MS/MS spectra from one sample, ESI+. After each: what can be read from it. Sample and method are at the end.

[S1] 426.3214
119.087 6 C9H11+
123.114 3
133.101 5 C10H13+
145.100 4
173.133 5 C13H17+
185.131 4 C14H17+
187.143 4
191.109 3
201.157 5
213.164 4
215.183 3
233.150 5
245.154 5
257.194 4
259.168 4
273.184 5
337.256 5
353.251 3
355.264 100 C24H35O2+ loss of H9NO3
356.267 35
373.274 45 C24H37O3+ loss of 2 H2O + NH3
374.279 7
391.288 6
407.289 3
409.343 3
411.218 5
411.284 4
426.323 29 C24H44NO5+ (precursor)
ID: [M+NH4]+ of C24H40O5: cholic acid, CC(CCC(=O)O)C1CCC2C3C(O)CC4CC(O)CCC4(C)C3CC(O)C12C, or an isomer much like it. Class: Steroids and steroid derivatives. Confidence 0.94. It comes off at 299 s.
Structure candidates for C24H40O5 [M+NH4]+, most likely first: cholic acid, CC(CCC(=O)O)C1CCC2C3C(O)CC4CC(O)CCC4(C)C3CC(O)C12C (43%); Muricholic acid, CC(CCC(=O)O)C1CCC2C3C(O)C(O)C4CC(O)CCC4(C)C3CCC12C (10%); CC(CCC(=O)O)C1C(O)CC2C3C(O)CC4CCCCC4(C)C3CC(O)C21C (7%); CC(CCC(=O)O)C1CC(O)C2C3CCC4CC(O)CCC4(C)C3C(O)CC12C (5%); 1,3,12-Trihydroxycholan-24-oic acid, CC(CCC(=O)O)C1CCC2C3CCC4CC(O)CC(O)C4(C)C3CC(O)C12C (4%); none of these (31%)

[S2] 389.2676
133.097 8
145.099 7
155.082 6
157.104 9
159.119 11
163.112 7 C11H15O+
183.116 7 C14H15+
195.119 10
197.134 9 C15H17+ loss of C9H20O4
199.147 9 C15H19+ loss of C9H18O4
211.150 7 C16H19+ loss of C8H18O4
245.153 7 C16H21O2+ loss of C8H16O2
253.194 6 C19H25+ loss of C5H12O4
273.197 6
277.178 8 C17H25O3+ loss of C7H12O
335.234 8
351.246 6
353.248 34 C24H33O2+ loss of 2 H2O
354.246 11
355.232 12
355.264 9
371.258 100 C24H35O3+ loss of H2O
372.261 14
373.239 13 C23H33O4+ loss of CH4
373.272 11
375.261 6
387.256 12
389.268 24 C24H37O4+ (precursor)
ID: Composition C24H37O4+; not identified further. Confidence 0.99. It comes off at 254 s.
Structure candidates for C24H36O4 [M+H]+, most likely first: 3,12-Diketocholanic acid, CC(CCC(=O)O)C1CCC2C3CCC4CC(=O)CCC4(C)C3CC(=O)C12C (16%); none of these (84%)

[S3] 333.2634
79.054 3
81.072 13
95.087 14 C7H11+
107.088 3
109.101 10 C8H13+
121.102 6 C9H13+
123.117 7 C9H15+
125.097 3
133.099 5
137.133 6 C10H17+ loss of C8H20O5
139.116 3
145.104 6
149.058 5
161.134 7 C12H17+ loss of C6H20O5
165.126 4 C11H17O+ loss of C7H20O4
173.128 3
261.223 11 C18H29O+ loss of H8O4
279.232 100 C18H31O2+ loss of 3 H2O
280.235 20
297.243 69 C18H33O3+ loss of 2 H2O
298.246 18
315.256 9
333.261 3 C18H37O5+ (precursor)
ID: C18H37O5+; most likely C18H36O5 as [M+H]+. No structure assigned. Class: Fatty Acyls. Confidence 0.98. It comes off at 267 s.

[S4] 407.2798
131.087 9
133.101 10 C10H13+
145.101 16 C11H13+
147.119 8
157.101 8 C12H13+
183.116 12 C14H15+
185.135 8
197.134 8 C15H17+
199.150 14 C15H19+
213.163 17 C16H21+ loss of C8H18O5
227.143 12
231.171 9
245.154 16 C16H21O2+ loss of C8H18O3
259.168 16 C17H23O2+ loss of C7H16O3
325.252 19 C23H33O+ loss of CH6O4
335.237 8 C24H31O+ loss of H8O4
353.247 73 C24H33O2+ loss of 3 H2O
354.255 13
355.229 9 C23H31O3+ loss of CH8O2
369.245 10
371.256 100 C24H35O3+ loss of 2 H2O
372.261 14
387.252 37
388.248 12
389.269 88 C24H37O4+ loss of H2O
390.274 28
405.261 16
407.276 47 C24H39O5+ (precursor)
ID: Composition C24H39O5+; not identified further. Class: Steroids and steroid derivatives. Confidence 1.00. It comes off at 252 s.

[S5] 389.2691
119.087 11
131.086 10 C10H11+
133.102 9 C10H13+
145.101 14 C11H13+
147.119 9
157.102 11 C12H13+
159.118 18 C12H15+
169.101 10 C13H13+
173.133 11 C13H17+
185.133 10 C14H17+
197.130 13
199.148 12 C15H19+ loss of C9H18O4
211.149 11 C16H19+ loss of C8H18O4
229.157 12 C16H21O+ loss of C8H16O3
239.180 20 C18H23+ loss of C6H14O4
247.172 14
325.252 13 C23H33O+ loss of CH2O2 + H2O
335.236 18 C24H31O+ loss of 3 H2O
337.248 10
353.247 46 C24H33O2+ loss of 2 H2O
354.249 14
355.264 58
356.266 15
371.190 12
371.258 100 C24H35O3+ loss of H2O
372.263 19
373.272 23
389.269 82 C24H37O4+ (precursor)
ID: Composition C24H37O4+; not identified further. Class: Steroids and steroid derivatives. Confidence 1.00. It comes off at 262 s.

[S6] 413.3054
95.086 20 C7H11+
97.101 8 C7H13+
109.100 7
121.101 7 C9H13+
141.093 25
143.104 6
145.099 8
147.118 9 C11H15+
157.100 6 C12H13+
159.118 9 C12H15+
161.130 7
171.118 13 C13H15+
185.133 6 C14H17+
209.142 8
211.149 16 C16H19+
225.165 7 C17H21+ loss of C10H20O3
237.160 6
247.169 6 C16H23O2+ loss of C11H18O
252.192 11
253.193 22 C19H25+ loss of C8H16O3
255.175 7 C18H23O+ loss of C9H18O2
255.210 17 C19H27+ loss of C8H14O3
270.201 7
271.203 15 C19H27O+ loss of C8H14O2
273.217 13
395.294 100 C27H39O2+ loss of H2O
396.297 16
413.304 73 C27H41O3+ (precursor)
ID: Composition C27H41O3+; not identified further. Class: Steroids and steroid derivatives. Confidence 0.99. It comes off at 252 s.

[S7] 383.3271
348.290 36 C22H38NO2+ loss of H2O + NH3
349.293 5
365.316 100 C22H41N2O2+ loss of H2O
366.318 18
383.328 27 C22H43N2O3+ (precursor)
ID: C22H43N2O3+; most likely C22H42N2O3 as [M+H]+. No structure assigned. Confidence 0.97. It comes off at 291 s.

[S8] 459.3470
95.086 13 C7H11+
119.086 19 C9H11+
121.101 16 C9H13+
127.074 11
133.102 13 C10H13+
135.116 14 C10H15+
145.103 12
147.118 16 C11H15+
159.117 14 C12H15+
163.149 13 C12H19+
173.132 25 C13H17+
175.148 14 C13H19+
177.165 11 C13H21+
185.134 14
187.149 16 C14H19+
189.164 22 C14H21+
201.164 19 C15H21+
205.157 15 C14H21O+
217.160 15 C15H21O+
219.178 11
261.187 12
405.312 17 C29H41O+ loss of 3 H2O
411.322 15
423.324 57 C29H43O2+ loss of 2 H2O
424.325 14
441.338 100 C29H45O3+ loss of H2O
442.337 25
459.346 90 C29H47O4+ (precursor)
ID: Composition C29H47O4+; not identified further. Confidence 0.99. It comes off at 270 s.

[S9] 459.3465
95.086 16 C7H11+
119.086 31 C9H11+
121.094 15
133.102 29 C10H13+
145.101 15 C11H13+
147.116 15 C11H15+
159.117 27 C12H15+
161.132 16 C12H17+
173.132 21 C13H17+
175.148 19 C13H19+
187.145 21
189.168 19
191.142 28 C13H19O+
199.150 30
201.165 17 C15H21+
203.179 14 C15H23+
217.157 16 C15H21O+
249.186 22 C16H25O2+
253.195 17 C19H25+
393.318 16 C28H41O+ loss of CH6O3
405.313 26 C29H41O+ loss of 3 H2O
423.323 73 C29H43O2+ loss of 2 H2O
424.324 22
441.337 100 C29H45O3+ loss of H2O
442.340 30
443.283 16
457.297 13
459.349 72 C29H47O4+ (precursor)
ID: C29H47O4+; most likely C29H46O4 as [M+H]+. No structure assigned. Confidence 0.84. It comes off at 272 s.

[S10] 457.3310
93.071 15 C7H9+
95.086 15 C7H11+
119.085 15 C9H11+
121.101 28 C9H13+
133.101 28 C10H13+
145.101 22 C11H13+
149.134 15
159.117 20 C12H15+
161.132 33 C12H17+
173.133 42 C13H17+
177.163 27 C13H21+
185.133 19 C14H17+
187.149 15 C14H19+
201.126 17 C14H17O+
201.162 24 C15H21+
203.181 22 C15H23+
205.160 99 C14H21O+
215.180 19 C16H23+
219.138 26 C14H19O2+
219.176 22 C15H23O+
221.190 33 C15H25O+
233.191 22 C16H25O+
393.323 16
421.306 32 C29H41O2+ loss of 2 H2O
439.320 90 C29H43O3+ loss of H2O
440.325 28
455.328 16
457.333 100
ID: Composition C29H45O4+; not identified further. Confidence 1.00. It comes off at 296 s.

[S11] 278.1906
91.053 4 C7H7+ loss of C13H17N
105.054 2
105.071 7 C8H9+ loss of C12H15N
115.054 3 C9H7+ loss of C11H17N
117.070 8 C9H9+ loss of C11H15N
127.952 2
133.102 3 C10H13+ loss of C10H11N
143.089 2
155.087 4 C12H11+ loss of C8H13N
178.077 12
179.085 3 C14H11+ loss of C6H13N
180.089 2
188.066 2
190.079 3
191.086 15 C15H11+ loss of C5H13N
192.093 3
203.085 5
205.102 3 C16H13+ loss of C4H11N
207.123 2
215.090 3
218.061 2
218.111 8
225.114 2
233.134 18 C18H17+ loss of C2H7N
234.131 4
256.152 2
259.164 2
278.189 100 C20H24N+ (precursor)
ID: Composition C20H24N+; not identified further. Confidence 1.00. It comes off at 261 s.

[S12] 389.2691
81.071 9 C6H9+
119.084 10
145.097 10
149.128 10
157.104 13
158.106 8
159.115 9
161.128 11
163.109 10
169.100 11 C13H13+
183.115 10
185.134 11
197.135 10
211.144 11
225.163 11 C17H21+ loss of C7H16O4
229.160 15 C16H21O+ loss of C8H16O3
235.171 9
243.130 8
245.152 15 C16H21O2+ loss of C8H16O2
247.167 19 C16H23O2+ loss of C8H14O2
335.236 27 C24H31O+ loss of 3 H2O
353.249 69 C24H33O2+ loss of 2 H2O
354.253 11
355.262 23
371.258 98 C24H35O3+ loss of H2O
372.262 12
373.275 12
389.271 100 C24H37O4+ (precursor)
ID: Composition C24H37O4+; not identified further. Class: Steroids and steroid derivatives. Confidence 1.00. It comes off at 263 s.
Structure candidates, most likely first: 3-Dehydrocholic acid, CC(CCC(=O)O)C1CCC2C3C(O)CC4CC(=O)CCC4(C)C3CC(O)C12C as [M+H-H2O]+ (18%); 3,12-Diketocholanic acid, CC(CCC(=O)O)C1CCC2C3CCC4CC(=O)CCC4(C)C3CC(=O)C12C as [M+H]+ (12%); 2b-Hydroxycholate, CC(CCC(=O)O)C1CCC2C3C(O)CC4CC(O)C(O)CC4(C)C3CC(O)C12C as [M+H-2H2O]+ (6%); CC(CCC(=O)O)C1CCC2C3CCC4CC(O)CC(=O)C4(C)C3CC(O)C12C as [M+H-H2O]+ (4%); none of these (60%)

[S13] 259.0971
119.034 4
119.053 6
121.065 53 C8H9O+ (piece *C(C)c1ccc(O)cc1)
137.022 4 C7H5O3+ (piece *C(=O)c1ccc(O)cc1O)
137.059 16 C8H9O2+ loss of C7H6O2
138.064 4
149.059 100 C9H9O2+ (piece *C(=O)C(C)c1ccc(O)cc1)
150.065 16
165.056 19 C9H9O3+ (piece *C(C)C(=O)c1ccc(O)cc1O)
213.094 7
241.085 4
259.097 92 C15H15O4+ (precursor)
ID: C15H14O4, seen as [M+H]+; assigned to O-Desmethylangolensin, CC(C(=O)c1ccc(O)cc1O)c1ccc(O)cc1. Class: Stilbenes. Confidence 0.94. It comes off at 262 s.
Structure candidates for C15H14O4 [M+H]+, most likely first: O-Desmethylangolensin, CC(C(=O)c1ccc(O)cc1O)c1ccc(O)cc1 (94%); none of these (6%)

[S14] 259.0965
107.050 4
121.065 57 C8H9O+ (piece *C(C)c1ccc(O)cc1)
122.064 3
137.056 17
145.107 4
147.044 6 C9H7O2+ loss of C6H8O2
149.061 100 C9H9O2+ (piece *C(=O)C(C)c1ccc(O)cc1)
150.063 8
152.061 3
165.053 19
171.030 4
213.093 13 C14H13O2+ loss of CH2O2
226.065 6
240.105 3
241.086 6 C15H13O3+ loss of H2O
249.132 3
250.137 5
259.095 60 C15H15O4+ (precursor)
ID: C15H14O4, seen as [M+H]+; assigned to O-Desmethylangolensin, CC(C(=O)c1ccc(O)cc1O)c1ccc(O)cc1. Confidence 0.93. It comes off at 264 s.
Structure candidates for C15H14O4 [M+H]+, most likely first: O-Desmethylangolensin, CC(C(=O)c1ccc(O)cc1O)c1ccc(O)cc1 (93%); none of these (7%)

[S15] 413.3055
95.086 9 C7H11+
123.081 6 C8H11O+
141.091 32 C8H13O2+
142.093 7
147.114 9
159.116 13 C12H15+
171.115 8
175.145 7
183.117 7 C14H15+
187.150 5
197.133 8 C15H17+
199.149 7 C15H19+
211.147 10 C16H19+
221.154 7 C14H21O2+ loss of C13H20O
239.180 6 C18H23+ loss of C9H18O3
253.197 19 C19H25+ loss of C8H16O3
254.199 6
255.210 13 C19H27+ loss of C8H14O3
270.189 10
271.207 19 C19H27O+ loss of C8H14O2
273.220 7 C19H29O+ loss of C8H12O2
377.292 8
395.253 6
395.297 55 C27H39O2+ loss of H2O
396.302 11
411.237 7
411.296 6
413.305 100 C27H41O3+ (precursor)
ID: Composition C27H41O3+; not identified further. Class: Steroids and steroid derivatives. Confidence 0.98. It comes off at 251 s.

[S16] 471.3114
95.086 24 C7H11+
119.085 29 C9H11+
121.100 30 C9H13+
133.101 30 C10H13+
135.118 23 C10H15+
145.101 28 C11H13+
147.117 15 C11H15+
157.103 16
159.116 42 C12H15+
161.132 15 C12H17+
163.147 38 C12H19+
173.134 35
175.148 32 C13H19+
187.148 64 C14H19+
189.162 20
191.145 19
201.165 18 C15H21+
205.158 19 C14H21O+
259.169 20 C17H23O2+
407.296 62 C28H39O2+ loss of CH2O2 + H2O
425.305 78 C28H41O3+ loss of CH2O2
426.311 31
429.262 57 C26H37O5+ loss of C3H6
430.265 20
441.299 37 C28H41O4+ loss of CH2O
453.301 100 C29H41O4+ loss of H2O
454.304 24
471.310 89 C29H43O5+ (precursor)
ID: Composition C29H43O5+; not identified further. Confidence 1.00. It comes off at 290 s.

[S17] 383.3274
330.282 3
348.289 35 C22H38NO2+ loss of H2O + NH3
349.289 4
365.316 100 C22H41N2O2+ loss of H2O
366.321 17
381.316 5
383.326 34 C22H43N2O3+ (precursor)
ID: C22H43N2O3+; most likely C22H42N2O3 as [M+H]+. No structure assigned. Confidence 0.96. It comes off at 292 s.

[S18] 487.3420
119.086 21 C9H11+
131.085 18 C10H11+
133.102 18 C10H13+
145.104 16
147.115 16
161.134 24 C12H17+
173.132 43 C13H17+
175.147 31 C13H19+
185.132 17 C14H17+
189.169 20
191.145 15
199.147 30 C15H19+
213.166 14
221.151 22
231.173 19 C16H23O+
233.154 28 C15H21O2+
249.185 19 C16H25O2+
423.322 21
433.308 27 C30H41O2+ loss of 3 H2O
441.328 16
448.375 31
451.319 58 C30H43O3+ loss of 2 H2O
452.332 16
457.380 28
457.884 26
469.331 100 C30H45O4+ loss of H2O
470.337 37
487.342 63 C30H47O5+ (precursor)
ID: Composition C30H47O5+; not identified further. Confidence 1.00. It comes off at 278 s.

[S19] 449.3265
145.099 4
159.116 4
169.101 6 C13H13+
185.132 4 C14H17+
197.136 6
209.133 3
211.147 14 C16H19+
225.165 4 C17H21+
237.162 4
252.185 7
253.194 21
255.172 5
269.189 7
270.199 18
271.203 13
313.218 5
377.284 12 C27H37O+ loss of H8O4
379.297 4
395.295 94 C27H39O2+ loss of 3 H2O
396.298 22
397.307 3
413.305 100 C27H41O3+ loss of 2 H2O
414.308 28
429.296 5
431.317 19 C27H43O4+ loss of H2O
432.344 15
433.349 5
447.276 10
ID: Composition C27H45O5+; not identified further. Confidence 0.99. It comes off at 252 s.
Structure candidates for C27H46O6 [M+H-H2O]+, most likely first: CC(CCCC(C)C1C(O)CC2C3C(O)CC4CC(O)CCC4(C)C3CC(O)C21C)C(=O)O (10%); none of these (90%)

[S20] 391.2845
135.117 11 C10H15+
145.099 10
147.117 14 C11H15+
159.117 10 C12H15+
161.133 11 C12H17+
171.115 6
183.114 6
199.148 10 C15H19+ loss of C9H20O4
201.162 6
213.163 8 C16H21+ loss of C8H18O4
227.145 6
245.151 7
259.171 6 C17H23O2+ loss of C7H16O2
273.185 7 C18H25O2+ loss of C6H14O2
309.256 7 C23H33+ loss of CH6O4
313.220 6
319.242 11 C24H31+ loss of H8O4
337.254 16 C24H33O+ loss of 3 H2O
353.246 12
355.263 100 C24H35O2+ loss of 2 H2O
356.266 18
357.268 7
371.253 8
372.265 6
373.274 68 C24H37O3+ loss of H2O
374.279 11
389.270 10
391.287 20 C24H39O4+ (precursor)
ID: Composition C24H39O4+; not identified further. Class: Steroids and steroid derivatives. Confidence 1.00. It comes off at 269 s.

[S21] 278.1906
82.075 3
91.056 11
93.072 2
105.071 7 C8H9+ loss of C12H15N
136.113 2 C9H14N+ loss of C11H10
147.120 2
155.085 5 C12H11+ loss of C8H13N
166.096 2
167.090 5
178.077 4
179.087 9 C14H11+ loss of C6H13N
189.072 4
191.085 16 C15H11+ loss of C5H13N
193.098 3
203.087 5
204.097 6
205.106 8
217.105 4
218.112 7
233.103 3
233.133 28 C18H17+ loss of C2H7N
234.131 3
248.121 2
262.143 2
262.706 2
268.107 3
271.725 3
278.190 100 C20H24N+ (precursor)
ID: Composition C20H24N+; not identified further. Confidence 1.00. It comes off at 263 s.

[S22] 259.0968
107.083 2
119.049 3 C8H7O+ loss of C7H8O3
121.065 27 C8H9O+ (piece *C(C)c1ccc(O)cc1)
137.059 10 C8H9O2+ loss of C7H6O2
149.060 77 C9H9O2+ (piece *C(=O)C(C)c1ccc(O)cc1)
150.061 6
165.055 18 C9H9O3+ (piece *C(C)C(=O)c1ccc(O)cc1O)
166.060 3
213.089 6
226.060 3
241.087 6 C15H13O3+ loss of H2O
259.097 100 C15H15O4+ (precursor)
ID: C15H14O4, seen as [M+H]+; assigned to O-Desmethylangolensin, CC(C(=O)c1ccc(O)cc1O)c1ccc(O)cc1. Class: Stilbenes. Confidence 0.95. It comes off at 263 s.
Structure candidates for C15H14O4 [M+H]+, most likely first: O-Desmethylangolensin, CC(C(=O)c1ccc(O)cc1O)c1ccc(O)cc1 (95%); none of these (5%)

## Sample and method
Source: Mus musculus
Mass spectrometer: maXis
Study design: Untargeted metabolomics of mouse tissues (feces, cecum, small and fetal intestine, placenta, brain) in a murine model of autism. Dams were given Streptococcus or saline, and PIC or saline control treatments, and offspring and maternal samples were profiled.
Material: cecum
Treatment: control with PIC
Study: CalTech murine model autism study
MassIVE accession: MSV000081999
